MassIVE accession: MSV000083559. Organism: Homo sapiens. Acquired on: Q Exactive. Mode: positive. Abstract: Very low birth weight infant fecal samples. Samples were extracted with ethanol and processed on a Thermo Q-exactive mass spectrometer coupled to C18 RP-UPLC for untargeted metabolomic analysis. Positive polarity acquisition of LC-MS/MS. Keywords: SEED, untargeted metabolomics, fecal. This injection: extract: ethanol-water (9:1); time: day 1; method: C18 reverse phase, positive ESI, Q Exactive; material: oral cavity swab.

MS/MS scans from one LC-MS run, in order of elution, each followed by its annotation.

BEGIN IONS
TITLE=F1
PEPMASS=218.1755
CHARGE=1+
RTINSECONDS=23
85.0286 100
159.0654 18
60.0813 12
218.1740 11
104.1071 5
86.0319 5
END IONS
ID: Composition C11H24NO3+; not identified further. Estimated probability 0.94.
Fragment ions: m/z 60.0813 C3H10N+; m/z 85.0286 C4H5O2+; m/z 104.1071 C5H14NO+; m/z 218.1740 C11H24NO3+ precursor
Structure candidates, most likely first: 0.13 3-butoxy-4-(trimethylazaniumyl)butanoate, CCCCOC(CC(=O)[O-])C[N+](C)(C)C as [M+H]+; 0.05 (4-butoxy-2-hydroxy-4-oxobutyl)-trimethylazanium, CCCCOC(=O)CC(O)C[N+](C)(C)C as [M]+; 0.82 none of these

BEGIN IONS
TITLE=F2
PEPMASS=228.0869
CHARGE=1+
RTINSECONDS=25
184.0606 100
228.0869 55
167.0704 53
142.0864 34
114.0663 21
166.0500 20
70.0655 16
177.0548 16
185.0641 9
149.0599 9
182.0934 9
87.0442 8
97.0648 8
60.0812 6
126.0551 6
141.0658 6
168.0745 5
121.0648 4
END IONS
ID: C10H14NO5+; most likely C10H13NO5 as [M+H]+. No structure assigned. Estimated probability 0.81.
Fragment ions: m/z 60.0812 C3H10N+; m/z 70.0655 C4H8N+; m/z 87.0442 C4H7O2+; m/z 97.0648 C6H9O+; m/z 121.0648 C8H9O+; m/z 126.0551 C6H8NO2+; m/z 142.0864 C7H12NO2+ loss of C3H2O3; m/z 149.0599 C9H9O2+ loss of CH5NO3; m/z 166.0500 C8H8NO3+ loss of C2H6O2; m/z 167.0704 C9H11O3+ loss of CH3NO2; m/z 184.0606 C8H10NO4+ loss of C2H4O; m/z 228.0869 C10H14NO5+ precursor

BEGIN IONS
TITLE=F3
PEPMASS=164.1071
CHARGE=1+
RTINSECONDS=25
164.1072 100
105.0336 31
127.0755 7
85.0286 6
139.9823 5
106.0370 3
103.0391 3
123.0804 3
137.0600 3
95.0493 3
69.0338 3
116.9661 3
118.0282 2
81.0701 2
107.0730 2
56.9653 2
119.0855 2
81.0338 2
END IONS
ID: Composition C10H14NO+; not identified further. Estimated probability 1.00.
Fragment ions: m/z 69.0338 C4H5O+ loss of C6H9N; m/z 81.0338 C5H5O+ loss of C5H9N; m/z 81.0701 C6H9+ loss of C4H5NO; m/z 95.0493 C6H7O+ loss of C4H7N; m/z 105.0336 C7H5O+ loss of C3H9N; m/z 119.0855 C9H11+ loss of CH3NO; m/z 164.1072 C10H14NO+ precursor

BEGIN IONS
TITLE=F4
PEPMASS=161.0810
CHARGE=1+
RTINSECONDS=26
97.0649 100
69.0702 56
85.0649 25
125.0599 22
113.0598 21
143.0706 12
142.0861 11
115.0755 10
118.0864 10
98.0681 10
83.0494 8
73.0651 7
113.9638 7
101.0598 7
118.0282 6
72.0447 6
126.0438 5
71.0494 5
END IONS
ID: C7H13O4+; most likely C7H12O4 as [M+H]+. No structure assigned. Estimated probability 0.95.
Fragment ions: m/z 69.0702 C5H9+ loss of C2H4O4; m/z 71.0494 C4H7O+ loss of C3H6O3; m/z 73.0651 C4H9O+ loss of C3H4O3; m/z 83.0494 C5H7O+ loss of C2H6O3; m/z 85.0649 C5H9O+ loss of C2H4O3; m/z 97.0649 C6H9O+ loss of CH2O2 + H2O; m/z 101.0598 C5H9O2+ loss of C2H4O2; m/z 113.0598 C6H9O2+ loss of CH4O2; m/z 115.0755 C6H11O2+ loss of CH2O2; m/z 125.0599 C7H9O2+ loss of 2 H2O; m/z 143.0706 C7H11O3+ loss of H2O

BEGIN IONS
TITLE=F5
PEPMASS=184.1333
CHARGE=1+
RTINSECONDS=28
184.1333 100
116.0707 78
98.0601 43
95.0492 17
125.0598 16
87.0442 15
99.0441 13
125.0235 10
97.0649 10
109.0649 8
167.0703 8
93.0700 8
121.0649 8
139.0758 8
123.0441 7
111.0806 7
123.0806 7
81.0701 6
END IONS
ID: C10H18NO2+; most likely C10H17NO2 as [M+H]+. No structure assigned. Estimated probability 0.90.
Fragment ions: m/z 81.0701 C6H9+; m/z 87.0442 C4H7O2+ loss of C6H11N; m/z 93.0700 C7H9+ loss of C3H9NO2; m/z 95.0492 C6H7O+ loss of C4H11NO; m/z 97.0649 C6H9O+ loss of C4H9NO; m/z 98.0601 C5H8NO+ loss of C5H10O; m/z 99.0441 C5H7O2+ loss of C5H11N; m/z 109.0649 C7H9O+ loss of C3H9NO; m/z 111.0806 C7H11O+ loss of C3H7NO; m/z 116.0707 C5H10NO2+ loss of C5H8; m/z 121.0649 C8H9O+ loss of C2H9NO; m/z 125.0598 C7H9O2+ loss of C3H9N; m/z 139.0758 C8H11O2+ loss of C2H7N; m/z 184.1333 C10H18NO2+ precursor

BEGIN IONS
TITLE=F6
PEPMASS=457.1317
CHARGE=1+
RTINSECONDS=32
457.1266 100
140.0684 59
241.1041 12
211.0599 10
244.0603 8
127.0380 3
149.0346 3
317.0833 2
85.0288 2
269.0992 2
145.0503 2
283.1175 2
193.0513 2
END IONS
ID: Unknown.

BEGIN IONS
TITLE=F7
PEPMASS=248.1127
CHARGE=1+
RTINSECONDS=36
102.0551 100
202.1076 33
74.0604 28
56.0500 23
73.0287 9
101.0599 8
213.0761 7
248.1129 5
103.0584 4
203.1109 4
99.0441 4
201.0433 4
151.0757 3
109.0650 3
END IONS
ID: Best ion formula, uncertain: C10H18NO6+. Estimated probability 0.69.
Fragment ions: m/z 56.0500 C3H6N+; m/z 73.0287 C3H5O2+; m/z 74.0604 C3H8NO+; m/z 101.0599 C5H9O2+; m/z 102.0551 C4H8NO2+; m/z 202.1076 C9H16NO4+ loss of CH2O2; m/z 213.0761 C10H13O5+ loss of H2O + NH3; m/z 248.1129 C10H18NO6+ precursor

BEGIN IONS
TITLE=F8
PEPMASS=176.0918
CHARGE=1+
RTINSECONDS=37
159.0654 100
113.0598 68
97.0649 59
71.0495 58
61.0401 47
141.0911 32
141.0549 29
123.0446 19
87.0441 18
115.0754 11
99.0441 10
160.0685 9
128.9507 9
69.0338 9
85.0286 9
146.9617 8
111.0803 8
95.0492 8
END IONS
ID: Composition C7H14NO4+; not identified further. Estimated probability 1.00.
Fragment ions: m/z 69.0338 C4H5O+; m/z 71.0495 C4H7O+; m/z 85.0286 C4H5O2+ loss of C3H9NO2; m/z 87.0441 C4H7O2+ loss of C3H7NO2; m/z 95.0492 C6H7O+ loss of CH7NO3; m/z 97.0649 C6H9O+ loss of CH5NO3; m/z 99.0441 C5H7O2+ loss of C2H7NO2; m/z 113.0598 C6H9O2+ loss of CH5NO2; m/z 115.0754 C6H11O2+ loss of CH3NO2; m/z 123.0446 C7H7O2+ loss of 2 H2O + NH3; m/z 141.0549 C7H9O3+ loss of H2O + NH3; m/z 159.0654 C7H11O4+ loss of NH3

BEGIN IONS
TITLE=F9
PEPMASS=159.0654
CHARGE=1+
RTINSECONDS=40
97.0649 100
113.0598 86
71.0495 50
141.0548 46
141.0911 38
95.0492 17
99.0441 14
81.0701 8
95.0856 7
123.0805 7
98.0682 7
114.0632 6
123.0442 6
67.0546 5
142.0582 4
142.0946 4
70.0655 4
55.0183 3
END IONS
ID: Composition C7H11O4+; not identified further. Estimated probability 1.00. May be an in-source fragment of F8.
Fragment ions: m/z 67.0546 C5H7+ loss of C2H4O4; m/z 71.0495 C4H7O+ loss of C3H4O3; m/z 81.0701 C6H9+ loss of CH2O4; m/z 95.0492 C6H7O+ loss of CH2O2 + H2O; m/z 97.0649 C6H9O+ loss of CH2O3; m/z 99.0441 C5H7O2+ loss of C2H4O2; m/z 113.0598 C6H9O2+ loss of CH2O2; m/z 123.0442 C7H7O2+ loss of 2 H2O; m/z 141.0548 C7H9O3+ loss of H2O

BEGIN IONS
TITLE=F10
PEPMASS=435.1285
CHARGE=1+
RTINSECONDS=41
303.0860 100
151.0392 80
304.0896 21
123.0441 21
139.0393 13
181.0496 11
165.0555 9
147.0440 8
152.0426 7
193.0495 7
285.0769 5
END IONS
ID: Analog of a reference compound (OCC1OC(Oc2cc(O)c3c(c2)OC(c2ccc(O)c(O)c2)C(O)C3)C(O)C1O); mass difference +12.0000, +C. Formula C21H22O10, [M+H]+. The link is tentative.
Fragment ions: m/z 123.0441 C7H7O2+; m/z 139.0393 C7H7O3+; m/z 147.0440 C9H7O2+; m/z 151.0392 C8H7O3+; m/z 165.0555 C9H9O3+; m/z 181.0496 C9H9O4+; m/z 193.0495 C10H9O4+; m/z 285.0769 C16H13O5+; m/z 303.0860 C16H15O6+

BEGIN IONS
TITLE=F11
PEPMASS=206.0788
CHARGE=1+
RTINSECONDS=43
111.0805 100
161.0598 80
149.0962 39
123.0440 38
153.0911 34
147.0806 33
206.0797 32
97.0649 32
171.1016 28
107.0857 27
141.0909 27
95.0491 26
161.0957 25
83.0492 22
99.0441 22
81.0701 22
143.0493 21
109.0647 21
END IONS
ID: Composition C9H13NNaO3+; not identified further. This ion alone may not settle the call. Estimated probability 0.98.
Fragment ions: m/z 81.0701 C6H9+; m/z 83.0492 C5H7O+; m/z 95.0491 C6H7O+; m/z 97.0649 C6H9O+; m/z 99.0441 C5H7O2+; m/z 107.0857 C8H11+ loss of CH2NNaO3; m/z 109.0647 C7H9O+ loss of C2H4NNaO2; m/z 111.0805 C7H11O+ loss of C2H2NNaO2; m/z 123.0440 C7H7O2+ loss of C2H6NNaO; m/z 141.0909 C8H13O2+ loss of CNNaO; m/z 153.0911 C9H13O2+ loss of NNaO; m/z 206.0797 C9H13NNaO3+ precursor

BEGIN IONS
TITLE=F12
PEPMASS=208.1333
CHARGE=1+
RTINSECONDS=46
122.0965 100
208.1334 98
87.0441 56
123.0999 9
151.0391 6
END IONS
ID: Composition C12H18NO2+; not identified further. Estimated probability 0.99.
Fragment ions: m/z 87.0441 C4H7O2+; m/z 122.0965 C8H12N+ loss of C4H6O2; m/z 208.1334 C12H18NO2+ precursor
